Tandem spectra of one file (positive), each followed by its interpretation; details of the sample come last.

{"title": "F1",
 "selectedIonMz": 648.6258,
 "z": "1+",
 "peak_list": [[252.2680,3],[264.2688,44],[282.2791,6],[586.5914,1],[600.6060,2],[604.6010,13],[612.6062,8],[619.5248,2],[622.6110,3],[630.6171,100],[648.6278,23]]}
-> Level 3: Cer 18:1;O2/24:1 | C42H81NO3 | [M+H]+. Double-bond positions are not determined. RT 8.5 min.
Peaks: 648.6278 C42H82NO3+ precursor; 630.6171 C42H80NO2+ (H2O lost); 612.6062 C42H78NO+ (2 H2O lost); 604.6010 C40H78NO2+ (C2H4O lost); 282.2791 C18H36NO+; 264.2688 C18H34N+

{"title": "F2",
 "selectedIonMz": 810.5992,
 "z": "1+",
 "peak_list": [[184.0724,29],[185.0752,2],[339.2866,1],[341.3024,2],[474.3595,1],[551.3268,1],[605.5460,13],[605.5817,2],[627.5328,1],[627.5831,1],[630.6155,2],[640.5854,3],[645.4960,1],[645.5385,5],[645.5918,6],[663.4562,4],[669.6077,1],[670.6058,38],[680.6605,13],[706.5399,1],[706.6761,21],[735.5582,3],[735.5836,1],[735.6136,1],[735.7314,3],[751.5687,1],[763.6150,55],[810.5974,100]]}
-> [M+H]+ of PC 38:4, C46H84NO8P (rule-based lipid annotation). Only the total of carbons and double bonds is known. RT 8.5 min.
Peaks: 810.5974 C46H85NO8P+ precursor; 640.5854 C39H78NO5+; 605.5460 C39H73O4+; 184.0724 C5H15NO4P+

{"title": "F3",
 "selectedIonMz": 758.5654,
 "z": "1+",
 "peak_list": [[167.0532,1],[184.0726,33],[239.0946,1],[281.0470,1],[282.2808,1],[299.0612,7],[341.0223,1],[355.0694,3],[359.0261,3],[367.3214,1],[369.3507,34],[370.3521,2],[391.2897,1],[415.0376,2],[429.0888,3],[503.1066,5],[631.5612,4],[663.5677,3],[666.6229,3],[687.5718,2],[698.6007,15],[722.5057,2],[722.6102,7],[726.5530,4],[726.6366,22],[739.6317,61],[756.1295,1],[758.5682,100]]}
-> Lipid: PC 34:2 (C42H80NO8P, [M+H]+). Sum composition; the individual chains are not resolved. RT 8.6 min.
Peaks: 758.5682 C42H81NO8P+ precursor; 631.5612 C41H75O4+; 369.3507 C27H45+; 184.0726 C5H15NO4P+

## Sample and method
Organism: Homo sapiens
Material: plasma
Data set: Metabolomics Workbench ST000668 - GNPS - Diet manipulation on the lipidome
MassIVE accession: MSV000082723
